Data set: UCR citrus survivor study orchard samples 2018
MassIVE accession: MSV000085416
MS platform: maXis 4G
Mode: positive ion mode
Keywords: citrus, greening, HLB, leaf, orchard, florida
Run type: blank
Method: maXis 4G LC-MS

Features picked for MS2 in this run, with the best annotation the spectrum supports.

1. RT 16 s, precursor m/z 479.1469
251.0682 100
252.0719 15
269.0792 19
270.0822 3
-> Ion formula C28H24NaO6+; adduct and structure open. Class: Coumarins and derivatives.
Peaks: 251.0682 = C14H12NaO3+

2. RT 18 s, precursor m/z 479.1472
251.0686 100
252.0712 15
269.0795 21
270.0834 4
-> Ion formula C28H24NaO6+; adduct and structure open. Class: Coumarins and derivatives.
Peaks: 251.0686 = C14H12NaO3+

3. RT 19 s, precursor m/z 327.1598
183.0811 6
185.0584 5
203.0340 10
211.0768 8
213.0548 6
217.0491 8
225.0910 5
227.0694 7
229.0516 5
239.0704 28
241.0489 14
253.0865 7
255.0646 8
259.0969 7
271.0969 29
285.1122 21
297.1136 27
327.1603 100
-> Likely formula C20H22O4 ([M+H]+, ion C20H23O4+).
Chance of each structure for C20H22O4 [M+H]+: 0.29 Dentatin, C=CC(C)(C)c1c2c(c(OC)c3ccc(=O)oc13)C=CC(C)(C)O2; 0.17 C=CC(C)(C)c1c(OC)c2c(c3ccc(=O)oc13)OC(C)(C)C=C2; 0.54 other
Peaks: 327.1603 = C20H23O4+ (precursor); 297.1136 = C18H17O4+ loss of C2H6; 285.1122 = C17H17O4+ loss of C3H6; 271.0969 = C16H15O4+ loss of C4H8; 259.0969 = C15H15O4+ loss of C5H8; 255.0646 = C15H11O4+ loss of C5H12; 253.0865 = C16H13O3+ loss of C4H10O; 241.0489 = C14H9O4+ loss of C6H14; 239.0704 = C15H11O3+ loss of C5H12O; 227.0694 = C14H11O3+ loss of C6H12O; 225.0910 = C15H13O2+ loss of C5H10O2; 217.0491 = C12H9O4+ loss of C8H14; 213.0548 = C13H9O3+ loss of C7H14O; 203.0340 = C11H7O4+ loss of C9H16; 183.0811 = C13H11O+ loss of C7H12O3

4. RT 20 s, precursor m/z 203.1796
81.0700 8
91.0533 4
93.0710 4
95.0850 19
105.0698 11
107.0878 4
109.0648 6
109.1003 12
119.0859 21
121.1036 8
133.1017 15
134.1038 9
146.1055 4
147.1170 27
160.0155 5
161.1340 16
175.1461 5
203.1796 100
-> Ion formula C15H23+; adduct and structure open.
Peaks: 203.1796 = C15H23+ (precursor); 147.1170 = C11H15+ loss of C4H8; 133.1017 = C10H13+ loss of C5H10; 119.0859 = C9H11+ loss of C6H12; 109.1003 = C8H13+ loss of C7H10; 105.0698 = C8H9+ loss of C7H14; 95.0850 = C7H11+ loss of C8H12; 91.0533 = C7H7+ loss of C8H16; 81.0700 = C6H9+ loss of C9H14

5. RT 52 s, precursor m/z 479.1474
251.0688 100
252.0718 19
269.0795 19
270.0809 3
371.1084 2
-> Ion formula C28H24NaO6+; adduct and structure open. Class: Coumarins and derivatives.

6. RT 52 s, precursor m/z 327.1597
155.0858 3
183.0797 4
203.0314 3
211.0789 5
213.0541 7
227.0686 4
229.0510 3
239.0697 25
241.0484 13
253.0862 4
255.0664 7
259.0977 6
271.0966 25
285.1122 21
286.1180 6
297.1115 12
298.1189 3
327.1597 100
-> Likely formula C20H22O4 ([M+H]+, ion C20H23O4+).
Chance of each structure for C20H22O4 [M+H]+: 0.29 Dentatin, C=CC(C)(C)c1c2c(c(OC)c3ccc(=O)oc13)C=CC(C)(C)O2; 0.17 C=CC(C)(C)c1c(OC)c2c(c3ccc(=O)oc13)OC(C)(C)C=C2; 0.54 other
Peaks: 327.1597 = C20H23O4+ (precursor); 298.1189 = C18H18O4+•; 297.1115 = C18H17O4+ loss of C2H6; 285.1122 = C17H17O4+ loss of C3H6; 271.0966 = C16H15O4+ loss of C4H8; 259.0977 = C15H15O4+ loss of C5H8; 255.0664 = C15H11O4+ loss of C5H12; 253.0862 = C16H13O3+ loss of C4H10O; 241.0484 = C14H9O4+ loss of C6H14; 239.0697 = C15H11O3+ loss of C5H12O; 213.0541 = C13H9O3+ loss of C7H14O; 183.0797 = C13H11O+ loss of C7H12O3; 155.0858 = C12H11+ loss of C8H12O4

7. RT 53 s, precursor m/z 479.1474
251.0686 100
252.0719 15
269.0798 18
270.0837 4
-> Ion formula C28H24NaO6+; adduct and structure open. Class: Coumarins and derivatives.
Peaks: 269.0798 = C16H13O4+; 251.0686 = C14H12NaO3+

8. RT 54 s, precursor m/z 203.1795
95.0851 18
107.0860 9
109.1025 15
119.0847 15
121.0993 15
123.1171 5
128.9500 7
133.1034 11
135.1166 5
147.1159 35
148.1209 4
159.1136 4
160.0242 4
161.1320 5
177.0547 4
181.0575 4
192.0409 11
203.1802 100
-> Ion formula C15H23+; adduct and structure open.
Peaks: 203.1802 = C15H23+ (precursor); 161.1320 = C12H17+ loss of C3H6; 147.1159 = C11H15+ loss of C4H8; 135.1166 = C10H15+ loss of C5H8; 123.1171 = C9H15+ loss of C6H8; 119.0847 = C9H11+ loss of C6H12; 107.0860 = C8H11+ loss of C7H12; 95.0851 = C7H11+ loss of C8H12
